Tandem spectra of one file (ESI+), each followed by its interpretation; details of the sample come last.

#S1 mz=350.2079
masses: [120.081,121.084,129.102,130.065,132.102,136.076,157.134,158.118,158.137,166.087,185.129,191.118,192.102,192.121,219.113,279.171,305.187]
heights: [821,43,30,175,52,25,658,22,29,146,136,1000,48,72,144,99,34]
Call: Likely formula C18H27N3O4 ([M+H]+, ion C18H28N3O4+). (p = 0.95). Retention time: 180 s.
Assigned peaks: 279.171 C15H23N2O3+ (C3H5NO lost) | 219.113 C12H15N2O2+ | 192.102 C11H14NO2+ | 191.118 C11H15N2O+ | 185.129 C9H17N2O2+ | 166.087 C9H12NO2+ | 157.134 C8H17N2O+ | 132.102 C6H14NO2+ | 130.065 C9H8N+

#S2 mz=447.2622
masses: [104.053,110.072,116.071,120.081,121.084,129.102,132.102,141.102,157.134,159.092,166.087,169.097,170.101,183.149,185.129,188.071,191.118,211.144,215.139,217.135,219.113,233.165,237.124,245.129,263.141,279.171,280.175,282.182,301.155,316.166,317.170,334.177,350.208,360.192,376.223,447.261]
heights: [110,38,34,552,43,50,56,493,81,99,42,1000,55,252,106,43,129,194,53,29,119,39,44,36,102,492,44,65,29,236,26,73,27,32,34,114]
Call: Likely formula C23H34N4O5 ([M+H]+, ion C23H35N4O5+). Likely class: Polypeptides. (p = 0.96). Retention time: 186 s.
Ranked candidates for C23H34N4O5 [M+H]+: 0.07 CC(C)CC(NC(=O)C1CCCN1C(=O)C(C)N)C(=O)NC(Cc1ccccc1)C(=O)O (in silico) | 0.03 CCC(C)C(NC(=O)C1CCCN1C(=O)C(C)N)C(=O)NC(Cc1ccccc1)C(=O)O (in silico) | 0.90 something else
Assigned peaks: 447.261 C23H35N4O5+ (precursor) | 334.177 C17H24N3O4+ | 316.166 C17H22N3O3+ | 282.182 C14H24N3O3+ | 279.171 C15H23N2O3+ | 237.124 C12H17N2O3+ | 219.113 C12H15N2O2+ | 215.139 C10H19N2O3+ | 211.144 C11H19N2O2+ | 191.118 C11H15N2O+ | 188.071 C11H10NO2+ | 185.129 C9H17N2O2+ | 183.149 C10H19N2O+ | 169.097 C8H13N2O2+ | 166.087 C9H12NO2+ | 159.092 C10H11N2+ | 157.134 C8H17N2O+ | 141.102 C7H13N2O+ | 132.102 C6H14NO2+

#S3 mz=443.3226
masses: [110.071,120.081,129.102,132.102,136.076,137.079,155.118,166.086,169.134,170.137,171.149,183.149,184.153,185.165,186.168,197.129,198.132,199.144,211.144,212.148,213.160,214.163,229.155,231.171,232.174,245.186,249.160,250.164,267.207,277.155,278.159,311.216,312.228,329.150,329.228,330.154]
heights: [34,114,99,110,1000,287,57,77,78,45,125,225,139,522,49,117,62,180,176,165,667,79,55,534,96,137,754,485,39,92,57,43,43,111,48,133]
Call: Likely formula C22H42N4O5 ([M+H]+, ion C22H43N4O5+). (p = 0.98). Retention time: 188 s.
Assigned peaks: 312.228 C16H30N3O3+ | 245.186 C12H25N2O3+ | 231.171 C11H23N2O3+ | 229.155 C11H21N2O3+ | 213.160 C11H21N2O2+ | 211.144 C11H19N2O2+ | 199.144 C10H19N2O2+ | 197.129 C10H17N2O2+ | 185.165 C10H21N2O+ | 183.149 C10H19N2O+ | 171.149 C9H19N2O+ | 169.134 C9H17N2O+ | 166.086 C9H12NO2+ | 155.118 C8H15N2O+ | 132.102 C6H14NO2+

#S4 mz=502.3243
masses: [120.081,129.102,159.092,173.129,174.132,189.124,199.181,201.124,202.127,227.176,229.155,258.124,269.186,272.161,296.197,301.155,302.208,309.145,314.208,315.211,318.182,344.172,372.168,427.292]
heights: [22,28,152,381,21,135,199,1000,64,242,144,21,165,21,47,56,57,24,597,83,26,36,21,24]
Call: Likely formula C23H43N5O7 ([M+H]+, ion C23H44N5O7+). (p = 0.98). Retention time: 189 s.
Assigned peaks: 314.208 C15H28N3O4+ | 302.208 C14H28N3O4+ | 296.197 C15H26N3O3+ | 269.186 C14H25N2O3+ | 229.155 C11H21N2O3+ | 227.176 C12H23N2O2+ | 201.124 C9H17N2O3+ | 199.181 C11H23N2O+ | 189.124 C8H17N2O3+ | 173.129 C8H17N2O2+ | 159.092 C10H11N2+

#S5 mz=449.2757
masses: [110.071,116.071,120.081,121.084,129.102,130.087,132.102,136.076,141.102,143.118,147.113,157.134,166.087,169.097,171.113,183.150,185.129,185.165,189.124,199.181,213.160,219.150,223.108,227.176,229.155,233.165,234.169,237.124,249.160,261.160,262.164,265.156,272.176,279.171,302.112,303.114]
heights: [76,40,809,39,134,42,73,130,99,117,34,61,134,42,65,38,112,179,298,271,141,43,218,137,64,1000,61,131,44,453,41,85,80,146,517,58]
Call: Likely formula C23H36N4O5 ([M+H]+, ion C23H37N4O5+). (p = 0.95). Retention time: 191 s.
Assigned peaks: 279.171 C15H23N2O3+ | 272.176 C16H22N3O+ | 265.156 C14H21N2O3+ | 261.160 C15H21N2O2+ | 249.160 C14H21N2O2+ | 237.124 C12H17N2O3+ | 233.165 C14H21N2O+ | 229.155 C11H21N2O3+ | 227.176 C12H23N2O2+ | 223.108 C11H15N2O3+ | 219.150 C13H19N2O+ | 213.160 C11H21N2O2+ | 199.181 C11H23N2O+ | 189.124 C8H17N2O3+ | 185.165 C10H21N2O+ | 185.129 C9H17N2O2+ | 171.113 C8H15N2O2+ | 169.097 C8H13N2O2+ | 166.087 C9H12NO2+ | 157.134 C8H17N2O+ | 143.118 C7H15N2O+ | 141.102 C7H13N2O+ | 132.102 C6H14NO2+ | 130.087 C6H12NO2+ | 116.071 C5H10NO2+ | 110.071 C5H8N3+

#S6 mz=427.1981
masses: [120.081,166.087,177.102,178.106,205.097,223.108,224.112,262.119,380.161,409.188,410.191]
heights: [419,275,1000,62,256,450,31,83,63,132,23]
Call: Likely formula C22H26N4O5 ([M+H]+, ion C22H27N4O5+). (p = 0.98). Retention time: 191 s.
Ranked candidates for C22H26N4O5 [M+H]+: 0.12 PheGlyGlyPhe, NC(Cc1ccccc1)C(=O)NCC(=O)NCC(=O)NC(Cc1ccccc1)C(=O)O | 0.09 NCC(=O)NC(Cc1ccccc1)C(=O)NCC(=O)NC(Cc1ccccc1)C(=O)O (in silico) | 0.03 NC(Cc1ccccc1)C(=O)NCC(=O)NC(Cc1ccccc1)C(=O)NCC(=O)O | 0.03 NCC(=O)NC(Cc1ccccc1)C(=O)OC(=O)C(Cc1ccccc1)NC(=O)CN (in silico) | 0.73 something else
Assigned peaks: 409.188 C22H25N4O4+ (H2O lost) | 380.161 C21H22N3O4+ (CH5NO lost) | 262.119 C13H16N3O3+ | 223.108 C11H15N2O3+ | 205.097 C11H13N2O2+ | 177.102 C10H13N2O+ | 166.087 C9H12NO2+

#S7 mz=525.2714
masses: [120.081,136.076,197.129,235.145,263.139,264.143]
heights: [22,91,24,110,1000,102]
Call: Ion formula C28H37N4O6+; adduct and structure open. Likely class: Carboxylic acids and derivatives. (p = 1.00). Retention time: 192 s.
Assigned peaks: 263.139 C14H19N2O3+ | 235.145 C13H19N2O2+

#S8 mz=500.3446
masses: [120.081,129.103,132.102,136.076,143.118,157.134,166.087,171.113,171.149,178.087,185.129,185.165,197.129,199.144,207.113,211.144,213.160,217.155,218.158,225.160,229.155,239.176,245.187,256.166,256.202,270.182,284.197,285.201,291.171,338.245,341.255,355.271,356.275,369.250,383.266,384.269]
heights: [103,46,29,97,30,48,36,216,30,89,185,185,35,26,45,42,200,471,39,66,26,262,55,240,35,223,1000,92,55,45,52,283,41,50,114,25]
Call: Likely formula C24H45N5O6 ([M+H]+, ion C24H46N5O6+). (p = 1.00). Retention time: 195 s.
Assigned peaks: 383.266 C19H35N4O4+ | 369.250 C18H33N4O4+ | 355.271 C18H35N4O3+ | 341.255 C17H33N4O3+ | 338.245 C18H32N3O3+ | 284.197 C14H26N3O3+ | 270.182 C13H24N3O3+ | 256.166 C12H22N3O3+ | 245.187 C12H25N2O3+ | 239.176 C13H23N2O2+ | 225.160 C12H21N2O2+ | 217.155 C10H21N2O3+ | 213.160 C11H21N2O2+ | 211.144 C11H19N2O2+ | 207.113 C11H15N2O2+ | 185.165 C10H21N2O+ | 185.129 C9H17N2O2+ | 178.087 C10H12NO2+ | 171.113 C8H15N2O2+ | 157.134 C8H17N2O+

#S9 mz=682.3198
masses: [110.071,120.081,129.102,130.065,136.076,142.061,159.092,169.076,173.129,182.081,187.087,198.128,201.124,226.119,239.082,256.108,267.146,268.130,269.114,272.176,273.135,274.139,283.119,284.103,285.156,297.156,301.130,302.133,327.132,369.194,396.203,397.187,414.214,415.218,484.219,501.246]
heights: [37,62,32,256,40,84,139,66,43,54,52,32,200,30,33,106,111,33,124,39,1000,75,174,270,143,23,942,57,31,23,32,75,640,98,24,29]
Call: Likely formula C33H43N7O9 ([M+H]+, ion C33H44N7O9+). Likely class: Polypeptides. (p = 0.99). Retention time: 195 s.
Assigned peaks: 301.130 C15H17N4O3+ | 285.156 C12H21N4O4+ | 284.103 C15H14N3O3+ | 283.119 C15H15N4O2+ | 273.135 C14H17N4O2+ | 269.114 C12H17N2O5+ | 267.146 C12H19N4O3+ | 256.108 C14H14N3O2+ | 201.124 C9H17N2O3+ | 187.087 C11H11N2O+ | 182.081 C9H12NO3+ | 173.129 C8H17N2O2+ | 169.076 C11H9N2+ | 159.092 C10H11N2+ | 142.061 C5H8N3O2+ | 130.065 C9H8N+

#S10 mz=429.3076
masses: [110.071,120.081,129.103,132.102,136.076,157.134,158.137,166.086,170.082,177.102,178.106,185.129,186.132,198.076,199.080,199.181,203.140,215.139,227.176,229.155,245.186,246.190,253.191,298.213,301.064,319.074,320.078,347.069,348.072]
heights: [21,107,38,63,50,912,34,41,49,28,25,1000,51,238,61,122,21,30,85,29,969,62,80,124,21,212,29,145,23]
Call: Likely formula C21H40N4O5 ([M+H]+, ion C21H41N4O5+). Likely class: Polypeptides. (p = 0.96). Retention time: 198 s.
Assigned peaks: 298.213 C15H28N3O3+ | 253.191 C14H25N2O2+ | 245.186 C12H25N2O3+ | 227.176 C12H23N2O2+ | 199.181 C11H23N2O+ | 198.076 C9H12NO4+ | 185.129 C9H17N2O2+ | 170.082 C8H12NO3+ | 166.086 C9H12NO2+ | 157.134 C8H17N2O+ | 132.102 C6H14NO2+

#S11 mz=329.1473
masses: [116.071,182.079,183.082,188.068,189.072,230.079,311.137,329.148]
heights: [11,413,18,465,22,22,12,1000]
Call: Likely formula C16H22N2O4 ([M+Na]+, ion C16H22N2NaO4+). Likely class: Carboxylic acids and derivatives. (p = 0.98). Retention time: 200 s.
Ranked candidates for C16H22N2O4 [M+Na]+: 0.28 Acetyl-valyl-phenylalanine, CC(=O)NC(C(=O)NC(Cc1ccccc1)C(=O)O)C(C)C | 0.72 something else
Assigned peaks: 329.148 C16H22N2NaO4+ (precursor) | 230.079 C11H13NNaO3+ (C5H9NO lost) | 188.068 C9H11NNaO2+ | 182.079 C7H13NNaO3+

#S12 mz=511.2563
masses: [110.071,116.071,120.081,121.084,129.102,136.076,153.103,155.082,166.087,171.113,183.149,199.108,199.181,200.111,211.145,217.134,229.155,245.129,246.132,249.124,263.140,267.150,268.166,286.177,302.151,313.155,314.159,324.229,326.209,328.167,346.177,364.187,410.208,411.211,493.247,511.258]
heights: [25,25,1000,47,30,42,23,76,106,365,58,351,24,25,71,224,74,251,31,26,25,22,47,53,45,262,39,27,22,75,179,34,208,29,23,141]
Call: Likely formula C27H34N4O6 ([M+H]+, ion C27H35N4O6+). Likely class: Polypeptides. (p = 0.98). Retention time: 203 s.
Ranked candidates for C27H34N4O6 [M+H]+: 0.19 CC(O)C(N)C(=O)N1CCCC1C(=O)NC(Cc1ccccc1)C(=O)NC(Cc1ccccc1)C(=O)O (in silico) | 0.81 something else
Assigned peaks: 511.258 C27H35N4O6+ (precursor) | 410.208 C23H28N3O4+ | 346.177 C18H24N3O4+ | 328.167 C18H22N3O3+ | 313.155 C18H21N2O3+ | 302.151 C16H20N3O3+ | 286.177 C13H24N3O4+ | 268.166 C13H22N3O3+ | 245.129 C14H17N2O2+ | 229.155 C11H21N2O3+ | 217.134 C13H17N2O+ | 211.145 C11H19N2O2+ | 199.108 C9H15N2O3+ | 183.149 C10H19N2O+ | 171.113 C8H15N2O2+ | 166.087 C9H12NO2+ | 155.082 C7H11N2O2+

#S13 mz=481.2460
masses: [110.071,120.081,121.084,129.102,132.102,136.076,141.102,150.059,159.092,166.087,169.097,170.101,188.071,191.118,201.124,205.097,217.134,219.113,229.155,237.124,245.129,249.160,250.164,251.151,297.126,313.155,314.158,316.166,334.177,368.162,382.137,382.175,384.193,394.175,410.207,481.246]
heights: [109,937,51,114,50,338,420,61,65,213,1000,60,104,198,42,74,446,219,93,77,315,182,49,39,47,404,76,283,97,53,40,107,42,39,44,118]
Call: Likely formula C26H32N4O5 ([M+H]+, ion C26H33N4O5+). Likely class: Polypeptides. (p = 0.94). Retention time: 204 s.
Ranked candidates for C26H32N4O5 [M+H]+: 0.22 CC(NC(=O)C1CCCN1)C(=O)NC(Cc1ccccc1)C(=O)NC(Cc1ccccc1)C(=O)O (in silico) | 0.78 something else
Assigned peaks: 481.246 C26H33N4O5+ (precursor) | 410.207 C23H28N3O4+ (C3H5NO lost) | 368.162 C20H22N3O4+ | 334.177 C17H24N3O4+ | 316.166 C17H22N3O3+ | 313.155 C18H21N2O3+ | 249.160 C14H21N2O2+ | 245.129 C14H17N2O2+ | 237.124 C12H17N2O3+ | 229.155 C11H21N2O3+ | 219.113 C12H15N2O2+ | 217.134 C13H17N2O+ | 205.097 C11H13N2O2+ | 201.124 C9H17N2O3+ | 191.118 C11H15N2O+ | 188.071 C11H10NO2+ | 169.097 C8H13N2O2+ | 166.087 C9H12NO2+ | 159.092 C10H11N2+ | 141.102 C7H13N2O+ | 132.102 C6H14NO2+ | 110.071 C5H8N3+

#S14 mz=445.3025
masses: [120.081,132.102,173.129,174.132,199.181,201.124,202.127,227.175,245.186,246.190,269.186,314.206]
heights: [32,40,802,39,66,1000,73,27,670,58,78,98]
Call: Likely formula C21H40N4O6 ([M+H]+, ion C21H41N4O6+). (p = 0.97). Retention time: 205 s.
Assigned peaks: 269.186 C14H25N2O3+ | 245.186 C12H25N2O3+ | 201.124 C9H17N2O3+ | 199.181 C11H23N2O+ | 173.129 C8H17N2O2+

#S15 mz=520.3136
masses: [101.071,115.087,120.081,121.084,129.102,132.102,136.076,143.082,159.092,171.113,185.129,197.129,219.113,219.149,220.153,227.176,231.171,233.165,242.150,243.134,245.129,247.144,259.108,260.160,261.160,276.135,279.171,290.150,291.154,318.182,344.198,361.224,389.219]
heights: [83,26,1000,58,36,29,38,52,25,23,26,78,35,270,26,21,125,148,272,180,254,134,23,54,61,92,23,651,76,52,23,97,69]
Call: Likely formula C26H41N5O6 ([M+H]+, ion C26H42N5O6+). (p = 0.96). Retention time: 208 s.
Assigned peaks: 389.219 C20H29N4O4+ | 361.224 C19H29N4O3+ | 318.182 C17H24N3O3+ | 290.150 C15H20N3O3+ | 276.135 C14H18N3O3+ | 261.160 C15H21N2O2+ | 260.160 C11H22N3O4+ | 247.144 C14H19N2O2+ | 245.129 C14H17N2O2+ | 243.134 C11H19N2O4+ | 242.150 C11H20N3O3+ | 233.165 C14H21N2O+ | 231.171 C11H23N2O3+ | 219.149 C13H19N2O+ | 197.129 C10H17N2O2+ | 143.082 C6H11N2O2+ | 101.071 C4H9N2O+

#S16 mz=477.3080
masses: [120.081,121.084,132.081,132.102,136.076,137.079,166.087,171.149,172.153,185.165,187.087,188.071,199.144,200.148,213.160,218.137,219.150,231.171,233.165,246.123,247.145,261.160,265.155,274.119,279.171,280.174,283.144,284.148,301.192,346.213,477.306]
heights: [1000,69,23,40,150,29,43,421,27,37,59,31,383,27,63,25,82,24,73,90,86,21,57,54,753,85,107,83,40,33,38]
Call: Likely formula C25H40N4O5 ([M+H]+, ion C25H41N4O5+). Likely class: Polypeptides. (p = 1.00). Retention time: 212 s.
Assigned peaks: 477.306 C25H41N4O5+ (precursor) | 279.171 C15H23N2O3+ | 274.119 C14H16N3O3+ | 265.155 C14H21N2O3+ | 247.145 C14H19N2O2+ | 246.123 C13H16N3O2+ | 233.165 C14H21N2O+ | 219.150 C13H19N2O+ | 213.160 C11H21N2O2+ | 199.144 C10H19N2O2+ | 187.087 C11H11N2O+ | 171.149 C9H19N2O+ | 166.087 C9H12NO2+ | 132.102 C6H14NO2+

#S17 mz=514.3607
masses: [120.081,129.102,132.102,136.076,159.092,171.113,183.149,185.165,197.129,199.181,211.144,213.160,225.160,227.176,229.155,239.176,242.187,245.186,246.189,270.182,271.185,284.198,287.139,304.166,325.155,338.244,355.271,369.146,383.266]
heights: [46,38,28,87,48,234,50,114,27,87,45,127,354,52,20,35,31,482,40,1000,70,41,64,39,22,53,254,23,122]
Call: Likely formula C25H47N5O6 ([M+H]+, ion C25H48N5O6+). (p = 0.99). Retention time: 214 s.
Assigned peaks: 383.266 C19H35N4O4+ | 355.271 C18H35N4O3+ | 338.244 C18H32N3O3+ | 284.198 C14H26N3O3+ | 270.182 C13H24N3O3+ | 245.186 C12H25N2O3+ | 227.176 C12H23N2O2+ | 225.160 C12H21N2O2+ | 213.160 C11H21N2O2+ | 211.144 C11H19N2O2+ | 199.181 C11H23N2O+ | 185.165 C10H21N2O+ | 183.149 C10H19N2O+ | 171.113 C8H15N2O2+ | 159.092 C10H11N2+

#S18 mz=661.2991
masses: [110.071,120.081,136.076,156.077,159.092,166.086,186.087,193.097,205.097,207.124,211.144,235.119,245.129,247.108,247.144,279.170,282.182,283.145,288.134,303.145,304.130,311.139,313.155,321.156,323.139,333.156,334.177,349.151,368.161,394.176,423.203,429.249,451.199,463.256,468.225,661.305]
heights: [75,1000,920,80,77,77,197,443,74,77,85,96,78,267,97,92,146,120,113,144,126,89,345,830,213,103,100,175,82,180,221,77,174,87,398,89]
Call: Likely formula C34H40N6O8 ([M+H]+, ion C34H41N6O8+). Likely class: Polypeptides. (p = 0.99). Retention time: 219 s.
Assigned peaks: 661.305 C34H41N6O8+ (precursor) | 468.225 C24H30N5O5+ | 463.256 C23H35N4O6+ | 451.199 C24H27N4O5+ | 394.176 C22H24N3O4+ | 368.161 C20H22N3O4+ | 349.151 C16H21N4O5+ | 334.177 C17H24N3O4+ | 323.139 C19H19N2O3+ | 321.156 C15H21N4O4+ | 313.155 C18H21N2O3+ | 311.139 C18H19N2O3+ | 304.130 C15H18N3O4+ | 288.134 C15H18N3O3+ | 283.145 C17H19N2O2+ | 282.182 C14H24N3O3+ | 279.170 C15H23N2O3+ | 247.144 C14H19N2O2+ | 247.108 C13H15N2O3+ | 245.129 C14H17N2O2+ | 235.119 C11H15N4O2+ | 211.144 C11H19N2O2+ | 207.124 C10H15N4O+ | 205.097 C11H13N2O2+ | 193.097 C10H13N2O2+ | 186.087 C7H12N3O3+ | 166.086 C9H12NO2+ | 159.092 C10H11N2+ | 156.077 C6H10N3O2+ | 110.071 C5H8N3+

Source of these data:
Species: Pseudomonas sp. GM80
Instrument: Q Exactive
Material: culture supernatant
Medium: R2A
Method: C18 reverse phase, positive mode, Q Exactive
Strain: Pseudomonas sp. GM80
Extract: methanol-water (1:1)
Title: Populus trees 153 microbial isolates
